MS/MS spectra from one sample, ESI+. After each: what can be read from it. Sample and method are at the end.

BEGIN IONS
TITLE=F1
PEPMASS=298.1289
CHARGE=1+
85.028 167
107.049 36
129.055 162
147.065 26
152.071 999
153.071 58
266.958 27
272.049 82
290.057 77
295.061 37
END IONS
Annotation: Likely formula C14H19NO6 ([M+H]+, ion C14H20NO6+). (p = 0.91). RT = 0.8 min.
Peak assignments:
- 153.071 C12H9+
- 152.071 C8H10NO2+
- 129.055 C6H9O3+
- 85.028 C4H5O2+
Possible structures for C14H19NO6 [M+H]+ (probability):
- Marumoside A, CC1OC(Oc2ccc(CC(N)=O)cc2)C(O)C(O)C1O: 0.46
- something else: 0.54

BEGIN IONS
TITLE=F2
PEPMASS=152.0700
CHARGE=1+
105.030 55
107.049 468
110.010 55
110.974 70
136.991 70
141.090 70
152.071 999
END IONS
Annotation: Ion formula C8H10NO2+; adduct and structure open. (p = 1.00). RT = 0.8 min.
Peak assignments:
- 152.071 precursor
- 107.049 C7H7O+

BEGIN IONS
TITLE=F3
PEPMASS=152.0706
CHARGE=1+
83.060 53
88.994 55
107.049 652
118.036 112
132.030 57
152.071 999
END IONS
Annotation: Ion formula C8H10NO2+; adduct and structure open. (p = 1.00). RT = 0.8 min.
Peak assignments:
- 152.071 precursor
- 107.049 C7H7O+

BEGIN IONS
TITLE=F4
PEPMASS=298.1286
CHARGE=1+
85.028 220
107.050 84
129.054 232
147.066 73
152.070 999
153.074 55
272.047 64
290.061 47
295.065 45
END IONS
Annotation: Likely formula C14H19NO6 ([M+H]+, ion C14H20NO6+). (p = 0.93). RT = 0.8 min.
Peak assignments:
- 152.070 C8H10NO2+
- 147.066 C6H11O4+
- 129.054 C6H9O3+
- 107.050 C7H7O+
- 85.028 C4H5O2+
Possible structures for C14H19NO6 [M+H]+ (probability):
- Marumoside A, CC1OC(Oc2ccc(CC(N)=O)cc2)C(O)C(O)C1O: 0.46
- something else: 0.54

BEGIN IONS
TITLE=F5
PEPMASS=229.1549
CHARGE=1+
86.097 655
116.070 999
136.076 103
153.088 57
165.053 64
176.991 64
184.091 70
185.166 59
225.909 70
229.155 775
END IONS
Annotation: Likely formula C11H20N2O3 ([M+H]+, ion C11H21N2O3+). Likely class: Carboxylic acids and derivatives. (p = 0.96). RT = 0.9 min.
Peak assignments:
- 229.155 precursor
- 185.166 C10H21N2O+
- 136.076 C8H10NO+
- 116.070 C5H10NO2+
- 86.097 C5H12N+
Possible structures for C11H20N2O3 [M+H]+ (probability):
- H-Ile-Pro-OH, CCC(C)C(N)C(=O)N1CCCC1C(=O)O: 0.23
- Leucylproline, CC(C)CC(N)C(=O)N1CCCC1C(=O)O: 0.07
- something else: 0.70

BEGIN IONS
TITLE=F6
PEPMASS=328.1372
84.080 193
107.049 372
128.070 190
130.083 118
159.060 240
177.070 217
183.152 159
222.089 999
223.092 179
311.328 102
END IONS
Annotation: No annotation. RT = 0.9 min

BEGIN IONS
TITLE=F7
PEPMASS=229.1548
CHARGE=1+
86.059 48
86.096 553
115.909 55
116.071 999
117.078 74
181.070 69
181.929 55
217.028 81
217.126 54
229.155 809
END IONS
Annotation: Likely formula C11H20N2O3 ([M+H]+, ion C11H21N2O3+). Likely class: Carboxylic acids and derivatives. (p = 0.96). RT = 1.0 min.
Peak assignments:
- 229.155 precursor
- 116.071 C5H10NO2+
- 86.096 C5H12N+
- 86.059 C4H8NO+
Possible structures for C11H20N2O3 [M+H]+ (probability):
- H-Ile-Pro-OH, CCC(C)C(N)C(=O)N1CCCC1C(=O)O: 0.20
- Leucylproline, CC(C)CC(N)C(=O)N1CCCC1C(=O)O: 0.08
- something else: 0.72

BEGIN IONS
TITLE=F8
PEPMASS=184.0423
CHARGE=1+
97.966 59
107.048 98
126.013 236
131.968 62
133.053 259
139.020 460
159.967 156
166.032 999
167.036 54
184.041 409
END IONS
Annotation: Ion formula C8H10NO2S+; adduct and structure open. (p = 0.99). RT = 1.4 min.
Peak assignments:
- 184.041 precursor
- 166.032 C8H8NOS+
- 139.020 C7H7OS+
- 107.048 C7H7O+

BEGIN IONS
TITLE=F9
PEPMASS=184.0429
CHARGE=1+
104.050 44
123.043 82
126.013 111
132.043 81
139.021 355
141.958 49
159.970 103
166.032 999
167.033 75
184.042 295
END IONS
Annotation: Ion formula C8H10NO2S+; adduct and structure open. (p = 0.99). RT = 1.4 min.
Peak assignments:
- 184.042 precursor
- 166.032 C8H8NOS+
- 139.021 C7H7OS+
- 123.043 C7H7O2+
- 104.050 C7H6N+

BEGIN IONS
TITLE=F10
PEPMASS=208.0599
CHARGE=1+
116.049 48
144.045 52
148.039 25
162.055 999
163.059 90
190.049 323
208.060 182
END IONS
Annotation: Ion formula C10H10NO4+; adduct and structure open. (p = 1.00). RT = 1.5 min.
Peak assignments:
- 208.060 precursor
- 190.049 C10H8NO3+
- 162.055 C9H8NO2+
- 144.045 C9H6NO+
- 116.049 C8H6N+

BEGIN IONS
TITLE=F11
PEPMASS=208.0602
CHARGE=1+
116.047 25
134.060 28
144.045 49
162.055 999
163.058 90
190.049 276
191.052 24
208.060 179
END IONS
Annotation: Ion formula C10H10NO4+; adduct and structure open. (p = 1.00). RT = 1.5 min.
Peak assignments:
- 208.060 precursor
- 190.049 C10H8NO3+
- 162.055 C9H8NO2+
- 144.045 C9H6NO+

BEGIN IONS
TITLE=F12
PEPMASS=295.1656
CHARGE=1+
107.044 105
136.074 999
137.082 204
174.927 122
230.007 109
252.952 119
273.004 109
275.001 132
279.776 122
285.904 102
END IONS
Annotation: Likely formula C15H22N2O4 ([M+H]+, ion C15H23N2O4+). Likely class: Carboxylic acids and derivatives. (p = 0.92). RT = 1.8 min.
Peak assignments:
- 137.082 C5H13O4+
- 107.044 C2H7N2O3+

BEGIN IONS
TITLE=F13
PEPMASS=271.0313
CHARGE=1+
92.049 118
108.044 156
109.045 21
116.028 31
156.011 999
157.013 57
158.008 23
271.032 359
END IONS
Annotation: [M+H]+ of sulfamethizole (C9H10N4O2S2); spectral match. Cc1nnc(NS(=O)(=O)c2ccc(N)cc2)s1. Belongs to Benzene and substituted derivatives. RT = 2.2 min.
Peak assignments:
- 271.032 precursor
- 156.011 C6H6NO2S+ from *S(=O)(=O)c1ccc(N)cc1
- 116.028 C3H6N3S+
- 108.044 C6H6NO+
- 92.049 C6H6N+ from *c1ccc(N)cc1

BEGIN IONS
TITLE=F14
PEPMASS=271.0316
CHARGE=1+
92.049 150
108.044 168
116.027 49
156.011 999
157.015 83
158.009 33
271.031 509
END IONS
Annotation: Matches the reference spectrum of sulfamethizole. Formula C9H10N4O2S2, ion [M+H]+, structure Cc1nnc(NS(=O)(=O)c2ccc(N)cc2)s1. Class: Benzenoids / Benzene and substituted derivatives. RT = 2.2 min.
Peak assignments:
- 271.031 precursor
- 158.009 C6H8NS2+
- 156.011 C6H6NO2S+ from *S(=O)(=O)c1ccc(N)cc1
- 116.027 C3H6N3S+
- 108.044 C6H6NO+
- 92.049 C6H6N+ from *c1ccc(N)cc1

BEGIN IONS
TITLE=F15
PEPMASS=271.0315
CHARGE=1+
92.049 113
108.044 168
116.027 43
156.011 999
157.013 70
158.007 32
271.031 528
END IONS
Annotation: [M+H]+ of sulfamethizole (C9H10N4O2S2); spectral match. Cc1nnc(NS(=O)(=O)c2ccc(N)cc2)s1. (Benzene and substituted derivatives). RT = 2.2 min.
Peak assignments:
- 271.031 precursor
- 156.011 C6H6NO2S+ from *S(=O)(=O)c1ccc(N)cc1
- 116.027 C3H6N3S+
- 108.044 C6H6NO+
- 92.049 C6H6N+ from *c1ccc(N)cc1

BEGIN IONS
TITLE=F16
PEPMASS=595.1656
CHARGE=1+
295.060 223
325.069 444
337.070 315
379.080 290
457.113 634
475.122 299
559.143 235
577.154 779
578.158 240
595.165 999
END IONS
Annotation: Putatively Vicenin 2 (C27H30O15, [M+H]+): O=c1cc(-c2ccc(O)cc2)oc2c(C3OC(CO)C(O)C(O)C3O)c(O)c(C3OC(CO)C(O)C(O)C3O)c(O)c12 No standard was run, so an isomer is possible. (Phenylpropanoids and polyketides / Flavonoids). RT = 2.3 min.
Peak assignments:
- 595.165 precursor
- 577.154 C27H29O14+
- 559.143 C27H27O13+
- 475.122 C23H23O11+
- 457.113 C23H21O10+
- 337.070 C19H13O6+
- 325.069 C18H13O6+
- 295.060 C17H11O5+

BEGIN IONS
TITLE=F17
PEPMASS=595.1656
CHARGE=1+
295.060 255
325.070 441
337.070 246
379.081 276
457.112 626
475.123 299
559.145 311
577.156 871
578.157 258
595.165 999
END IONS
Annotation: Vicenin 2, C27H30O15, [M+H]+, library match (level 2). SMILES O=c1cc(-c2ccc(O)cc2)oc2c(C3OC(CO)C(O)C(O)C3O)c(O)c(C3OC(CO)C(O)C(O)C3O)c(O)c12. Class: Phenylpropanoids and polyketides > Flavonoids. RT = 2.3 min.
Peak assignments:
- 595.165 precursor
- 577.156 C27H29O14+
- 559.145 C27H27O13+
- 475.123 C23H23O11+
- 457.112 C23H21O10+
- 337.070 C19H13O6+
- 325.070 C18H13O6+
- 295.060 C17H11O5+

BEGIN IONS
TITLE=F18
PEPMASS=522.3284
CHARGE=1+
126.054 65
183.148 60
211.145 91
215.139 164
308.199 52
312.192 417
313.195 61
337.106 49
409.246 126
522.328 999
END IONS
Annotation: Likely formula C26H43N5O6 ([M+H]+, ion C26H44N5O6+). Likely class: Polypeptides. (p = 0.94). RT = 2.5 min.
Peak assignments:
- 522.328 precursor
- 312.192 C15H26N3O4+
- 215.139 C10H19N2O3+
- 211.145 C11H19N2O2+
- 183.148 C10H19N2O+
- 126.054 C6H8NO2+
Possible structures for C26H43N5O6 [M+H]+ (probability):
- CCC(C)C(N)C(=O)N1CCCC1C(=O)N1CCCC1C(=O)N1CCCC1C(=O)NC(C(=O)O)C(C)C (in silico): 0.08
- CC(C)CC(N)C(=O)N1CCCC1C(=O)N1CCCC1C(=O)N1CCCC1C(=O)NC(C(=O)O)C(C)C (in silico): 0.08
- something else: 0.84

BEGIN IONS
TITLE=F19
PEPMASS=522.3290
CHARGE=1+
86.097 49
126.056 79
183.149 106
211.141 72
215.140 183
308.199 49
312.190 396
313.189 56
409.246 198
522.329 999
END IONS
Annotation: Likely formula C26H43N5O6 ([M+H]+, ion C26H44N5O6+). Likely class: Polypeptides. (p = 0.96). RT = 2.5 min.
Peak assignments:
- 522.329 precursor
- 215.140 C10H19N2O3+
- 211.141 C6H19N4O4+
- 183.149 C10H19N2O+
- 126.056 C6H8NO2+
- 86.097 C5H12N+
Possible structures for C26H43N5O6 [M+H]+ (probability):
- CCC(C)C(N)C(=O)N1CCCC1C(=O)N1CCCC1C(=O)N1CCCC1C(=O)NC(C(=O)O)C(C)C (in silico): 0.08
- CC(C)CC(N)C(=O)N1CCCC1C(=O)N1CCCC1C(=O)N1CCCC1C(=O)NC(C(=O)O)C(C)C (in silico): 0.08
- something else: 0.84

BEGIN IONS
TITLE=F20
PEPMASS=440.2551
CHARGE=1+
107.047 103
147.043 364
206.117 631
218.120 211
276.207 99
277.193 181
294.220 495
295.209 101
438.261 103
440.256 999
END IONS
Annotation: Likely formula C25H33N3O4 ([M+H]+, ion C25H34N3O4+). (p = 0.96). RT = 2.5 min.
Peak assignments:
- 440.256 precursor
- 277.193 C16H25N2O2+
- 276.207 C16H26N3O+
- 206.117 C12H16NO2+
Possible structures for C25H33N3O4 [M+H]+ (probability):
- O=C(C=Cc1ccc(O)cc1)NCCCCNCCCNC(=O)CCc1ccc(O)cc1 (in silico): 0.22
- something else: 0.78

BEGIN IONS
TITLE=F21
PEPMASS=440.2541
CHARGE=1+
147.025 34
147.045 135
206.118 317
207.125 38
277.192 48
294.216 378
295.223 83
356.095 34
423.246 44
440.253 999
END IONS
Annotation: Likely formula C25H33N3O4 ([M+H]+, ion C25H34N3O4+). (p = 0.96). RT = 2.5 min.
Peak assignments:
- 440.253 precursor
- 294.216 C16H28N3O2+
- 277.192 C16H25N2O2+
- 206.118 C12H16NO2+
- 147.045 C9H7O2+
Possible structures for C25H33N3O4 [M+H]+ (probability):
- O=C(C=Cc1ccc(O)cc1)NCCCCNCCCNC(=O)CCc1ccc(O)cc1 (in silico): 0.17
- NCCCCN(CCCNC(=O)CCc1ccc(O)cc1)C(=O)C=Cc1ccc(O)cc1 (in silico): 0.04
- something else: 0.79

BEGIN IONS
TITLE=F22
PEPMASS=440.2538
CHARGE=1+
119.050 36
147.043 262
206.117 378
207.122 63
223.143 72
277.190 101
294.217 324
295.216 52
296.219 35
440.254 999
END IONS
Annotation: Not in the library, but it fragments like Dicoumaroyl Spermidine (O=C(C=Cc1ccc(O)cc1)NCCCCNCCCNC(=O)C=Cc1ccc(O)cc1) offset by +2.0157 = +H2. So [M+H]+ of C25H33N3O4. Treat the relationship as a lead only. RT = 2.5 min.
Peak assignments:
- 440.254 precursor
- 295.216 C20H27N2+
- 294.217 C16H28N3O2+
- 277.190 C16H25N2O2+
- 223.143 C12H19N2O2+
- 206.117 C12H16NO2+
- 147.043 C9H7O2+
- 119.050 C8H7O+

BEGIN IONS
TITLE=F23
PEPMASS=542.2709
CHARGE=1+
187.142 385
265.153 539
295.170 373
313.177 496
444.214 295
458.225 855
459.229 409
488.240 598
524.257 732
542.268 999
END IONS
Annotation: Formula C27H33F2N7O3 ([M+H]+), rings plus double bonds: 14. No structure assigned. RT = 2.5 min.
Peak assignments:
- 542.268 precursor
- 524.257 C27H32F2N7O2+
- 488.240 C27H28F2N7+
- 458.225 C25H30F2N3O3+

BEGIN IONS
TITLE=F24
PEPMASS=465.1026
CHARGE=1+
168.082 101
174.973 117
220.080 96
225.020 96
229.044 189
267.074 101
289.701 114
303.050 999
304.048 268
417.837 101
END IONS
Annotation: Ion formula C21H21O12+; adduct and structure open. Likely class: Flavonoids. (p = 1.00). RT = 2.8 min.
Peak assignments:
- 303.050 C15H11O7+
- 174.973 CH3O10+

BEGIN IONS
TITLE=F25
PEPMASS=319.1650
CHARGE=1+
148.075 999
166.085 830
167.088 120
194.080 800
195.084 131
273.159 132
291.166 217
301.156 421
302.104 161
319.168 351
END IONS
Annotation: Likely formula C17H22N2O4 ([M+H]+, ion C17H23N2O4+). (p = 0.92). RT = 3.3 min.
Peak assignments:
- 319.168 precursor
- 301.156 C17H21N2O3+
- 273.159 C16H21N2O2+
- 194.080 C10H12NO3+
- 166.085 C9H12NO2+
- 148.075 C9H10NO+

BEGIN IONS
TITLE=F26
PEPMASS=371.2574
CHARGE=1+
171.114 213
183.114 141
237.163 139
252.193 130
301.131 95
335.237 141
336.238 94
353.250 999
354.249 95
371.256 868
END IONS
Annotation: Ion formula C24H35O3+; adduct and structure open. (p = 0.99). RT = 3.9 min.
Peak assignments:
- 371.256 precursor
- 353.250 C24H33O2+
- 335.237 C24H31O+
- 237.163 C18H21+

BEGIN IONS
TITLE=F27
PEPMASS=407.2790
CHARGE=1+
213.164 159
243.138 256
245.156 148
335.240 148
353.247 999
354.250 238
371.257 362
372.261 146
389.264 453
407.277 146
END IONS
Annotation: Ion formula C24H39O5+; adduct and structure open. (p = 1.00). RT = 4.3 min.
Peak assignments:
- 407.277 precursor
- 371.257 C24H35O3+
- 353.247 C24H33O2+
- 245.156 C16H21O2+
- 213.164 C16H21+

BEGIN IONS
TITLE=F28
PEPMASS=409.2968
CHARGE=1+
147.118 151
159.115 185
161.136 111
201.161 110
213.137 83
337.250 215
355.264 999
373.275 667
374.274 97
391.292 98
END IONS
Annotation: Ion formula C24H41O5+; adduct and structure open. Likely class: Steroids and steroid derivatives. (p = 0.98). RT = 4.4 min.
Peak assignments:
- 373.275 C24H37O3+
- 355.264 C24H35O2+
- 147.118 C11H15+

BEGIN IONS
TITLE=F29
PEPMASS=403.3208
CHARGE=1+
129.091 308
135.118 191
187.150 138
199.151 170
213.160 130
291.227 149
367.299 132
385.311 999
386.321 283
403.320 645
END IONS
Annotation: Ion formula C26H43O3+; adduct and structure open. (p = 0.95). RT = 4.4 min.
Peak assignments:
- 403.320 precursor
- 385.311 C26H41O2+
- 367.299 C26H39O+
- 129.091 C7H13O2+
Possible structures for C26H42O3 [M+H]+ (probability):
- CC(CCCC(C)(C)O)C1CCC2C(C=CC3=CC(O)CC(O)C3)=CCCC21C: 0.07
- CC(=O)C12CCCCC1CC1C3CC(C)C4(O)CC(O)CCC4(C)C3CCC12C: 0.07
- CC(CCCC(C)(C)O)C1CCC2C(=CC=C3CC(O)CCC3=O)CCCC21C: 0.04
- something else: 0.82

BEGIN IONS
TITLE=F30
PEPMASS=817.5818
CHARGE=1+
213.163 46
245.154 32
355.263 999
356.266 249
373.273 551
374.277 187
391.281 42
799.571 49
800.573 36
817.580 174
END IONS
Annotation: Ion formula C48H81O10+; adduct and structure open. Likely class: Steroids and steroid derivatives. (p = 1.00). RT = 4.6 min.
Peak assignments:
- 817.580 precursor
- 799.571 C48H79O9+
- 391.281 C24H39O4+
- 373.273 C24H37O3+
- 355.263 C24H35O2+
- 213.163 C16H21+
Possible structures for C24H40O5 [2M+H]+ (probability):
- cholic acid, CC(CCC(=O)O)C1CCC2C3C(O)CC4CC(O)CCC4(C)C3CC(O)C12C: 0.30
- something else: 0.70

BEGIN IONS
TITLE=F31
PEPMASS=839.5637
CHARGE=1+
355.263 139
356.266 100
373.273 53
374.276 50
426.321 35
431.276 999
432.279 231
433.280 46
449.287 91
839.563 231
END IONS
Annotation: Ion formula C48H80NaO10+; adduct and structure open. Likely class: Steroids and steroid derivatives. (p = 1.00). RT = 4.6 min

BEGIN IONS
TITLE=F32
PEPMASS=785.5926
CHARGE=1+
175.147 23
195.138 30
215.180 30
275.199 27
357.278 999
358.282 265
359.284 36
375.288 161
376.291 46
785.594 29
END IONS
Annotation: Ion formula C48H81O8+; adduct and structure open. Likely class: Steroids and steroid derivatives. (p = 1.00). RT = 5.2 min.
Peak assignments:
- 785.594 precursor
- 375.288 C24H39O3+
- 357.278 C24H37O2+

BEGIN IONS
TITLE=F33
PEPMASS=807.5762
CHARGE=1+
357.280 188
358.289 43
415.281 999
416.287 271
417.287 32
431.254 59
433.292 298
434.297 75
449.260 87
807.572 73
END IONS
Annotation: Ion formula C48H80NaO8+; adduct and structure open. Likely class: Steroids and steroid derivatives. (p = 1.00). RT = 5.2 min.
Peak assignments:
- 807.572 precursor
- 431.254 C27H36NaO3+
- 357.280 C24H37O2+

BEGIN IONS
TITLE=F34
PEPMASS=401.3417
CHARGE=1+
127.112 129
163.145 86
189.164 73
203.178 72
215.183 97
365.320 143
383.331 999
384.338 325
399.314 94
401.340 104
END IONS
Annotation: Ion formula C27H45O2+; adduct and structure open. Likely class: Steroids and steroid derivatives. (p = 0.99). RT = 5.3 min.
Peak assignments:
- 401.340 precursor
- 383.331 C27H43O+
- 365.320 C27H41+
- 203.178 C15H23+
- 189.164 C14H21+
- 127.112 C8H15O+

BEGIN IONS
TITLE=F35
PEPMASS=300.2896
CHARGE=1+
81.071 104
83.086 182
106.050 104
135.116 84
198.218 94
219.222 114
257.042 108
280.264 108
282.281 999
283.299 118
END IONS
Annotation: Ion formula C18H38NO2+; adduct and structure open. (p = 0.99). RT = 5.4 min.
Peak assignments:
- 282.281 C18H36NO+
- 135.116 C10H15+
- 83.086 C6H11+
- 81.071 C6H9+

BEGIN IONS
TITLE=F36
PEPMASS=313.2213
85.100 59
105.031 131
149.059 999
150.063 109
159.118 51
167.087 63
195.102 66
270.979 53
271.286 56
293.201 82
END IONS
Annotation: Not annotated. RT = 5.5 min

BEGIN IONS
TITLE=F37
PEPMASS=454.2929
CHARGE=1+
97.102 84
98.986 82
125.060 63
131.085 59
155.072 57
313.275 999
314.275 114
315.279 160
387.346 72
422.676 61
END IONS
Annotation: Level 3: LPE 16:0 | C21H44NO7P | [M+H]+. The spectrum gives chain length, not branching or attachment site. RT = 5.8 min.
Peak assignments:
- 313.275 C19H37O3+
- 131.085 C10H11+
- 125.060 C7H9O2+
- 97.102 C7H13+

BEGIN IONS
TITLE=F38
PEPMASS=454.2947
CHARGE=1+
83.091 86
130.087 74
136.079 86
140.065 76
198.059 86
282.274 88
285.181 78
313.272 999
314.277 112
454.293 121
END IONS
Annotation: Fragments are those of a lysophosphatidylethanolamine. Mass fits LPE 16:0, C21H44NO7P, as [M+H]+. RT = 5.8 min.
Peak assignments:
- 454.293 precursor
- 313.272 C19H37O3+
- 285.181 C12H30O5P+
- 130.087 C6H12NO2+

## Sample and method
Organism or sample type: Homo sapiens
Mass spectrometer: impact
Preparation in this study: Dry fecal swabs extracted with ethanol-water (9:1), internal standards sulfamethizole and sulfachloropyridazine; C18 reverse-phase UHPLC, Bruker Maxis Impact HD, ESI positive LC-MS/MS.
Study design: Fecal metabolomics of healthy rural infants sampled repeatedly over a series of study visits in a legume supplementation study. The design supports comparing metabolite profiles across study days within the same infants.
Sample: clinical group: healthy; time: day 18; material: feces; method: C18 reverse phase, ESI positive, Maxis Impact HD; extract: ethanol-water (9:1)
Data set: Malawi Legume Study
